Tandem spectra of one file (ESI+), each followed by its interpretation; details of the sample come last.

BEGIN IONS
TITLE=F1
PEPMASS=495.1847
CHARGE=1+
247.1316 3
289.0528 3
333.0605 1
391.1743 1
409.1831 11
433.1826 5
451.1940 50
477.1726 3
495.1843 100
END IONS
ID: Likely formula C22H32O11 ([M+Na]+, ion C22H32NaO11+). Retention 278 s.
Annotated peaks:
  247.1316: C13H20NaO3+
  289.0528: C9H14NaO9+
  409.1831: C19H30NaO8+
  433.1826: C21H30NaO8+
  451.1940: C21H32NaO9+
  477.1726: C22H30NaO10+
  495.1843: precursor

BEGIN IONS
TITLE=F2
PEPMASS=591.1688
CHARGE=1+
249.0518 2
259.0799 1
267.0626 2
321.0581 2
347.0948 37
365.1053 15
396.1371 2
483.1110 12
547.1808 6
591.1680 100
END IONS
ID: Likely formula C26H32O14 ([M+Na]+, ion C26H32NaO14+). Retention 279 s.
Annotated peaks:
  249.0518: C14H10NaO3+
  267.0626: C14H12NaO4+
  321.0581: C13H14NaO8+
  347.0948: C12H20NaO10+
  365.1053: C12H22NaO11+
  483.1110: C19H24NaO13+
  547.1808: C25H32NaO12+
  591.1680: precursor
Ranked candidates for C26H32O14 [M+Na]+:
  O=C(OCc1ccccc1)c1c(O)cccc1OC1OC(COC2OC(CO)C(O)C(O)C2O)C(O)C(O)C1O (in silico) (0.13)
  not listed (0.87)

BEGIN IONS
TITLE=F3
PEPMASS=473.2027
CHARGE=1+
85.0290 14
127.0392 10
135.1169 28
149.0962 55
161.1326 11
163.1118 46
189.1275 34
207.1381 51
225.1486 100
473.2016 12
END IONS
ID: The ion is C22H33O11+. Retention 280 s.
Annotated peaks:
  85.0290: C4H5O2+
  127.0392: C6H7O3+
  135.1169: C10H15+
  149.0962: C10H13O+
  161.1326: C12H17+
  163.1118: C11H15O+
  189.1275: C13H17O+
  207.1381: C13H19O2+
  225.1486: C13H21O3+
  473.2016: precursor

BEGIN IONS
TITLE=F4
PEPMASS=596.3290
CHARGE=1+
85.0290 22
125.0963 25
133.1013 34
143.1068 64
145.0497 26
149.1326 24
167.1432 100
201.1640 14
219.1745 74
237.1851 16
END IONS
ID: Likely formula C27H46O13 ([M+NH4]+, ion C27H50NO13+). Retention 282 s.
Annotated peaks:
  85.0290: C4H5O2+
  125.0963: C8H13O+
  133.1013: C10H13+
  143.1068: C8H15O2+
  145.0497: C6H9O4+
  149.1326: C11H17+
  167.1432: C11H19O+
  201.1640: C15H21+
  219.1745: C15H23O+
  237.1851: C15H25O2+

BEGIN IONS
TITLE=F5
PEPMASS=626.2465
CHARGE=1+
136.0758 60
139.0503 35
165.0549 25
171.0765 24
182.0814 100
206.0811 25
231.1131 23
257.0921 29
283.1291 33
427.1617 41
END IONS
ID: The ion is C30H36N5O10+. Retention 282 s.
Annotated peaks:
  136.0758: C8H10NO+
  139.0503: C6H7N2O2+
  165.0549: C9H9O3+
  171.0765: C7H11N2O3+
  182.0814: C9H12NO3+
  206.0811: C11H12NO3+
  231.1131: C13H15N2O2+
  257.0921: C14H13N2O3+
  283.1291: C13H19N2O5+

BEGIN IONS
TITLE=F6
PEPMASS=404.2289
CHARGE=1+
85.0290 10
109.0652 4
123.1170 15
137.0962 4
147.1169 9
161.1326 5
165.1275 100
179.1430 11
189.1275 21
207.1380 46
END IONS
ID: Likely formula C19H30O8 ([M+NH4]+, ion C19H34NO8+). Retention 286 s.
Annotated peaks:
  85.0290: C4H5O2+
  123.1170: C9H15+
  137.0962: C9H13O+
  147.1169: C11H15+
  161.1326: C12H17+
  165.1275: C11H17O+
  179.1430: C12H19O+
  189.1275: C13H17O+
  207.1380: C13H19O2+
Ranked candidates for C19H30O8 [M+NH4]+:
  CC(=O)CCC1=C(C)C(=O)C(OC2OC(CO)C(O)C(O)C2O)CC1(C)C (0.07)
  CC(=O)C=CC12OC1(C)CC(OC1OC(CO)C(O)C(O)C1O)CC2(C)C (0.03)
  not listed (0.90)

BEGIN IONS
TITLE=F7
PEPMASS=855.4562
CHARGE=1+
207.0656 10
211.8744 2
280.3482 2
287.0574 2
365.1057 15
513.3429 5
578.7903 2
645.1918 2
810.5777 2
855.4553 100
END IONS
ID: Likely formula C38H72O19 ([M+Na]+, ion C38H72NaO19+). This ion alone may not settle the call. Retention 287 s.
Annotated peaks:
  207.0656: C11H11O4+
  365.1057: C12H22NaO11+
  855.4553: precursor

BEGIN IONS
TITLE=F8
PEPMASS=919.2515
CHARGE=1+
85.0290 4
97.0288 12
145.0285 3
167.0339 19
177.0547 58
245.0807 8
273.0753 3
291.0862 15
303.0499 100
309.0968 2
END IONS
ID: The ion is C42H47O23+. Retention 289 s.
Annotated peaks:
  97.0288: C5H5O2+
  167.0339: C8H7O4+
  177.0547: C10H9O3+
  245.0807: C14H13O4+
  291.0862: C15H15O6+
  303.0499: C15H11O7+

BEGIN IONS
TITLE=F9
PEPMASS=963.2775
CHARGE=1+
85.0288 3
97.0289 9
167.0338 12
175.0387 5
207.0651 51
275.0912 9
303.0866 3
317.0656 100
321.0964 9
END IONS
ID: The ion is C44H51O24+. Retention 291 s.
Annotated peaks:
  97.0289: C5H5O2+
  167.0338: C8H7O4+
  175.0387: C10H7O3+
  207.0651: C11H11O4+
  275.0912: C15H15O5+
  317.0656: C16H13O7+
  321.0964: C16H17O7+

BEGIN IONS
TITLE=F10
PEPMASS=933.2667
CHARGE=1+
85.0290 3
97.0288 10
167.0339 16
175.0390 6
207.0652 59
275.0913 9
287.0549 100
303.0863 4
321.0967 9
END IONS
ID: The ion is C43H49O23+. Retention 291 s.
Annotated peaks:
  97.0288: C5H5O2+
  167.0339: C8H7O4+
  175.0390: C10H7O3+
  207.0652: C11H11O4+
  275.0913: C15H15O5+
  287.0549: C15H11O6+
  303.0863: C16H15O6+
  321.0967: C16H17O7+

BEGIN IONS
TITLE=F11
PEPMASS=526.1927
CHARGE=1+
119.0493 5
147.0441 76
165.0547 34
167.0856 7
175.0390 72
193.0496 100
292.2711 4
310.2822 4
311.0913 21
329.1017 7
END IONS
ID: Level 3: related to the [M+NH4]+ ion of Asperulosidic acid, CC(=O)OCC1=CC(O)C2C(C(=O)O)=COC(OC3OC(CO)C(O)C(O)C3O)C12, with +C6H4 (+76.0313 Da). So [M+NH4]+ of C24H28O12. The formula is firmer than the structure. Retention 293 s.
Annotated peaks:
  119.0493: C8H7O+
  147.0441: C9H7O2+
  165.0547: C9H9O3+
  167.0856: C13H11+
  175.0390: C10H7O3+
  193.0496: C10H9O4+
  329.1017: C18H17O6+

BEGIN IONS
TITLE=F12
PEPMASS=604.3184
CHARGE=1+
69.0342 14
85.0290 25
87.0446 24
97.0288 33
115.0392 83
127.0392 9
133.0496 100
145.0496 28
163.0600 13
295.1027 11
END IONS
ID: Likely formula C25H46O15 ([M+NH4]+, ion C25H50NO15+). Retention 295 s.
Annotated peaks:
  69.0342: C4H5O+
  85.0290: C4H5O2+
  87.0446: C4H7O2+
  97.0288: C5H5O2+
  115.0392: C5H7O3+
  127.0392: C6H7O3+
  133.0496: C5H9O4+
  145.0496: C6H9O4+
  163.0600: C6H11O5+
  295.1027: C11H19O9+

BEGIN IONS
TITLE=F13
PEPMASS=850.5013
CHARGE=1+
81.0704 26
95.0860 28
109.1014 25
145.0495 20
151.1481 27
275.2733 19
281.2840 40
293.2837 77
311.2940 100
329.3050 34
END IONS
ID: Likely formula C38H72O19 ([M+NH4]+, ion C38H76NO19+). Retention 296 s.
Annotated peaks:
  81.0704: C6H9+
  95.0860: C7H11+
  109.1014: C8H13+
  145.0495: C6H9O4+
  151.1481: C11H19+
  275.2733: C20H35+
  281.2840: C19H37O+
  293.2837: C20H37O+
  311.2940: C20H39O2+
  329.3050: C20H41O3+

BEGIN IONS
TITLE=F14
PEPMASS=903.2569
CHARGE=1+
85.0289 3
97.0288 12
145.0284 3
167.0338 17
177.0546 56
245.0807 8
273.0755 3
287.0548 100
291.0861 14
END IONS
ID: The ion is C42H47O22+. Retention 298 s.
Annotated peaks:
  97.0288: C5H5O2+
  167.0338: C8H7O4+
  177.0546: C10H9O3+
  245.0807: C14H13O4+
  287.0548: C15H11O6+
  291.0861: C15H15O6+

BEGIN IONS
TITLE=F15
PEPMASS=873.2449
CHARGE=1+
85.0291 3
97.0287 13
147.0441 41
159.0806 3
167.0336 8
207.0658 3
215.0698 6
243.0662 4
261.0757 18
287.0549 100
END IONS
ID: The ion is C41H45O21+. Class: Flavonoids. Retention 299 s.
Annotated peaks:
  97.0287: C5H5O2+
  147.0441: C9H7O2+
  167.0336: C8H7O4+
  215.0698: C13H11O3+
  261.0757: C14H13O5+
  287.0549: C15H11O6+

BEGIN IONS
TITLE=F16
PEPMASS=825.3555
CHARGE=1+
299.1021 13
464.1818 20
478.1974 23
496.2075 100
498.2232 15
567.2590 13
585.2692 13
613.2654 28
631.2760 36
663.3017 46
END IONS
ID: Likely formula C41H52N4O14 ([M+H]+, ion C41H53N4O14+). Class: Tetrapyrroles and derivatives. Retention 302 s.
Annotated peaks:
  299.1021: C16H15N2O4+
  464.1818: C25H26N3O6+
  478.1974: C26H28N3O6+
  496.2075: C26H30N3O7+
  498.2232: C26H32N3O7+

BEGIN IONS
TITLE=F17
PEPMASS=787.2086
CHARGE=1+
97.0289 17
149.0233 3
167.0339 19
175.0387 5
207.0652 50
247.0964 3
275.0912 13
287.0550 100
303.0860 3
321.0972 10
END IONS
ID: The ion is C37H39O19+. Retention 303 s.
Annotated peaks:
  97.0289: C5H5O2+
  167.0339: C8H7O4+
  175.0387: C10H7O3+
  207.0652: C11H11O4+
  275.0912: C15H15O5+
  287.0550: C15H11O6+
  321.0972: C16H17O7+

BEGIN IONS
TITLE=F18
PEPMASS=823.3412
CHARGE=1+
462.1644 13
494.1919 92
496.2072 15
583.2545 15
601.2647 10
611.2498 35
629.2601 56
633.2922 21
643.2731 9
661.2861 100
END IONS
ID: Likely formula C41H50N4O14 ([M+H]+, ion C41H51N4O14+). Retention 303 s.
Annotated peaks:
  494.1919: C26H28N3O7+
  496.2072: C26H30N3O7+

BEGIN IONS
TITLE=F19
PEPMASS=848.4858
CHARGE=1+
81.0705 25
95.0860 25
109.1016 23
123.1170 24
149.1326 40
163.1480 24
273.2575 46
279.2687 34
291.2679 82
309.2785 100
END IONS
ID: Best formula C38H70O19 as [M+NH4]+; not identified further. Retention 303 s.
Annotated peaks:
  81.0705: C6H9+
  95.0860: C7H11+
  109.1016: C8H13+
  123.1170: C9H15+
  149.1326: C11H17+
  163.1480: C12H19+
  273.2575: C20H33+
  279.2687: C19H35O+
  291.2679: C20H35O+
  309.2785: C20H37O2+

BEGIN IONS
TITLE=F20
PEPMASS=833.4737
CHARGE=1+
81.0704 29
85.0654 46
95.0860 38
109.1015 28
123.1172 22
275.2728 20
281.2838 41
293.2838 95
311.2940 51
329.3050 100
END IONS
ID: The ion is C38H73O19+. Class: Fatty Acyls. Retention 304 s.
Annotated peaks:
  81.0704: C6H9+
  85.0654: C5H9O+
  95.0860: C7H11+
  109.1015: C8H13+
  123.1172: C9H15+
  275.2728: C20H35+
  281.2838: C19H37O+
  293.2838: C20H37O+
  311.2940: C20H39O2+
  329.3050: C20H41O3+

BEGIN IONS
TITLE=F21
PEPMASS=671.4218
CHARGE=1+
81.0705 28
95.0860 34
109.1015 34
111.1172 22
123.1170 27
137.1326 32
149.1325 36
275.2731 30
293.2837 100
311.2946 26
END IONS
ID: The ion is C32H63O14+. Retention 305 s.
Annotated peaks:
  81.0705: C6H9+
  95.0860: C7H11+
  109.1015: C8H13+
  111.1172: C8H15+
  123.1170: C9H15+
  137.1326: C10H17+
  149.1325: C11H17+
  275.2731: C20H35+
  293.2837: C20H37O+
  311.2946: C20H39O2+

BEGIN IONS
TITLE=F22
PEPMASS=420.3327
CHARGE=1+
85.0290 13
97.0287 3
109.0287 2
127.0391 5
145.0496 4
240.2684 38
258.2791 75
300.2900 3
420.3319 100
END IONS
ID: The ion is C22H46NO6+. Retention 308 s.
Annotated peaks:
  85.0290: C4H5O2+
  127.0391: C6H7O3+
  145.0496: C6H9O4+
  240.2684: C16H34N+
  258.2791: C16H36NO+
  420.3319: precursor

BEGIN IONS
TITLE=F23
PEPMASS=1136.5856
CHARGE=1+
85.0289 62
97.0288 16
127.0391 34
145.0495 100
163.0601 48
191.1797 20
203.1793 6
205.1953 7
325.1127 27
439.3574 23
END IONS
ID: C54H86O24, [M+NH4]+: C1CC(OC2OC(C(=O)O)C(OC3OC(CO)C(O)C(O)C3O)C(OC3OC(CO)C(O)C(O)C3O)C2O)C(C)(C)C2CCC3(C)C(CC=C4C5CC(C)(C)CCC5(C(=O)OC5OC(CO)C(O)C(O)C5O)CCC43C)C12C or an isomer (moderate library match). Retention 311 s.
Annotated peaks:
  85.0289: C4H5O2+
  97.0288: C5H5O2+
  127.0391: C6H7O3+
  145.0495: C6H9O4+
  163.0601: C6H11O5+
  191.1797: C14H23+
  205.1953: C15H25+
  325.1127: C12H21O10+
  439.3574: C30H47O2+

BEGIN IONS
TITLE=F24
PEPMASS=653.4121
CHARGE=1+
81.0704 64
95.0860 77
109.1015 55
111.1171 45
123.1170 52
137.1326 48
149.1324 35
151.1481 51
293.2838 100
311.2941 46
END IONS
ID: Likely formula C32H60O13 ([M+H]+, ion C32H61O13+). Retention 313 s.
Annotated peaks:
  81.0704: C6H9+
  95.0860: C7H11+
  109.1015: C8H13+
  111.1171: C8H15+
  123.1170: C9H15+
  137.1326: C10H17+
  149.1324: C11H17+
  151.1481: C11H19+
  293.2838: C20H37O+
  311.2941: C20H39O2+

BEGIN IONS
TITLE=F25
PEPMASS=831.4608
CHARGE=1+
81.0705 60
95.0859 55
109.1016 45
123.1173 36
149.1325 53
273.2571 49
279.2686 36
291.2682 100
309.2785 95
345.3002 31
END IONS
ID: C38H71O19+ fits the precursor and fragments; [M+H]+ of C38H70O19. Structure not assigned. Retention 314 s.
Annotated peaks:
  81.0705: C6H9+
  95.0859: C7H11+
  109.1016: C8H13+
  123.1173: C9H15+
  149.1325: C11H17+
  273.2571: C20H33+
  279.2686: C19H35O+
  291.2682: C20H35O+
  309.2785: C20H37O2+
  345.3002: C20H41O4+

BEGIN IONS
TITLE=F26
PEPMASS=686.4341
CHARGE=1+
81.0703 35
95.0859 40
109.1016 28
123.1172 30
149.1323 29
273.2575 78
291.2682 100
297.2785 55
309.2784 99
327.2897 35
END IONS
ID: Likely formula C32H60O14 ([M+NH4]+, ion C32H64NO14+). Retention 316 s.
Annotated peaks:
  81.0703: C6H9+
  95.0859: C7H11+
  109.1016: C8H13+
  123.1172: C9H15+
  149.1323: C11H17+
  273.2575: C20H33+
  291.2682: C20H35O+
  297.2785: C19H37O2+
  309.2784: C20H37O2+
  327.2897: C20H39O3+

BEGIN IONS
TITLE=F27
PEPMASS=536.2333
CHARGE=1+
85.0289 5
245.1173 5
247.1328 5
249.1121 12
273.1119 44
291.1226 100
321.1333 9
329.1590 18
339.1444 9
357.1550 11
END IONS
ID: No annotation. Retention 319 s.

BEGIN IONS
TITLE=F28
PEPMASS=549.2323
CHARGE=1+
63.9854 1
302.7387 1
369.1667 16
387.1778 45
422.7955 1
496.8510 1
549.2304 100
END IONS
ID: The ion is C26H38NaO11+. Retention 343 s.
Annotated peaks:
  369.1667: C20H26NaO5+
  387.1778: C20H28NaO6+
  549.2304: precursor

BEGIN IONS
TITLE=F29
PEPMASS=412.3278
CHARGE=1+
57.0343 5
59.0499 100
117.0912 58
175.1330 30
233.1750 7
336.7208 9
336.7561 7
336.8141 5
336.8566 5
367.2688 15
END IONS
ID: Likely formula C20H42O7 ([M+NH4]+, ion C20H46NO7+). Retention 344 s.
Annotated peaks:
  57.0343: C3H5O+
  59.0499: C3H7O+
  117.0912: C6H13O2+
  175.1330: C9H19O3+
  367.2688: C18H39O7+
Ranked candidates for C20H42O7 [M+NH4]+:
  CCOC(C)COC(C)COC(C)COC(C)COC(C)COC(C)CO (0.24)
  CCOCC(C)OCC(C)OCC(C)OCC(C)OCC(C)OCC(C)O (0.20)
  not listed (0.56)

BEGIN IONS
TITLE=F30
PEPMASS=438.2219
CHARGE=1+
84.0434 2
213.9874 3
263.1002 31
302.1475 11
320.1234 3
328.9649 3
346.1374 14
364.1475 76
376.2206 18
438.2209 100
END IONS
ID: No confident match or formula. Retention 347 s.

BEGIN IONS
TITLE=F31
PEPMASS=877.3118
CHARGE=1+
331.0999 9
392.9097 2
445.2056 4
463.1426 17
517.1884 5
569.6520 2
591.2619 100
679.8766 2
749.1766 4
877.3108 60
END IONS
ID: No annotation. Retention 373 s.

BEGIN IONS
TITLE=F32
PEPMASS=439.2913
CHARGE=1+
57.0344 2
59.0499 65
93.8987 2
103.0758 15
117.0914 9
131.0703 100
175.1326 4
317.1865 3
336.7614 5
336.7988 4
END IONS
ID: Likely formula C21H42O9 ([M+H]+, ion C21H43O9+). Class: Organooxygen compounds. Retention 379 s.
Annotated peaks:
  59.0499: C3H7O+
  103.0758: C5H11O2+
  117.0914: C6H13O2+
  131.0703: C6H11O3+
Ranked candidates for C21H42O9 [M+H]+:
  CC(O)COC(C)COC(C)COC(C)COC(C)COC(C)COC(C)C(=O)O (in silico) (0.17)
  CC(O)COC(C)COC(C)COC(C)COC(C)COC(C)COCCC(=O)O (0.08)
  not listed (0.75)

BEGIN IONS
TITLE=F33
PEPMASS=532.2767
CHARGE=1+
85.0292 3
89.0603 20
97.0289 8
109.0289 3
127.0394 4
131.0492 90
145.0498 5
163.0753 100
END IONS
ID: Tentative composition C25H42NO11+. This ion alone may not settle the call. Retention 380 s.
Annotated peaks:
  89.0603: C4H9O2+
  97.0289: C5H5O2+
  131.0492: C9H7O+
  145.0498: C6H9O4+
  163.0753: C10H11O2+

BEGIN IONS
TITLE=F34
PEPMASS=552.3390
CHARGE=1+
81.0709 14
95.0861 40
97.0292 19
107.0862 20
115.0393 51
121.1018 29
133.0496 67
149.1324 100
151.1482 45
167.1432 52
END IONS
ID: Likely formula C26H46O11 ([M+NH4]+, ion C26H50NO11+). Retention 381 s.
Annotated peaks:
  81.0709: C6H9+
  95.0861: C7H11+
  97.0292: C5H5O2+
  107.0862: C8H11+
  115.0393: C5H7O3+
  121.1018: C9H13+
  133.0496: C5H9O4+
  149.1324: C11H17+
  151.1482: C11H19+
  167.1432: C11H19O+
Ranked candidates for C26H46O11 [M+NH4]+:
  CC1(O)CCCC2(C)CCC(C(C)(C)OC3OC(COC4OCC(O)(CO)C4O)C(O)C(O)C3O)CC12 (0.15)
  not listed (0.85)

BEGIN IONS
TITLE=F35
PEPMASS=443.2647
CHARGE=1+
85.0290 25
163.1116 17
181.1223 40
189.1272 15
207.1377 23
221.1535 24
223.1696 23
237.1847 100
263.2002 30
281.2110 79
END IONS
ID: The ion is C23H39O8+. Retention 413 s.
Annotated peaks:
  85.0290: C4H5O2+
  163.1116: C11H15O+
  181.1223: C11H17O2+
  189.1272: C13H17O+
  207.1377: C13H19O2+
  221.1535: C14H21O2+
  223.1696: C14H23O2+
  237.1847: C15H25O2+
  263.2002: C17H27O2+
  281.2110: C17H29O3+

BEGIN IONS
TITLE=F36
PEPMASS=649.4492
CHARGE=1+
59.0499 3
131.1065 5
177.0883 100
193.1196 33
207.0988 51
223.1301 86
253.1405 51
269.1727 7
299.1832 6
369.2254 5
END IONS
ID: Unknown. Retention 446 s.

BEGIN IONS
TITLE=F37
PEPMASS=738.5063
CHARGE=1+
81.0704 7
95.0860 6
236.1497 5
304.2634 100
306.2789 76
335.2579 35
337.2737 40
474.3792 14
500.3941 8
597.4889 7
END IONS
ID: Likely formula C41H72NO8P ([M+H]+, ion C41H73NO8P+). Retention 455 s.
Annotated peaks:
  81.0704: C6H9+
  95.0860: C7H11+
  236.1497: C10H22NO5+
  304.2634: C20H34NO+
  306.2789: C20H36NO+
  335.2579: C21H35O3+
  337.2737: C21H37O3+
  597.4889: C39H65O4+
Ranked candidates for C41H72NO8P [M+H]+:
  CCC=CCC=CCC=CCCCCCCCC(=O)OCC(O)COP(=O)(O)OCCNC(=O)CCCCCCCC=CCC=CCCCCC (0.30)
  not listed (0.70)

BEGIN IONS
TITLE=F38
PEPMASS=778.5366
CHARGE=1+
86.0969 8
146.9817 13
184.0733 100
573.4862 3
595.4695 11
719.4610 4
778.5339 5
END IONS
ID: The ion is C42H78NNaO8P+. Retention 466 s.
Annotated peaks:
  86.0969: C5H12N+
  146.9817: C2H5NaO4P+
  778.5339: precursor

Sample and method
Sample origin: Hydnophytum simplex
Instrument: Orbitrap Fusion
Run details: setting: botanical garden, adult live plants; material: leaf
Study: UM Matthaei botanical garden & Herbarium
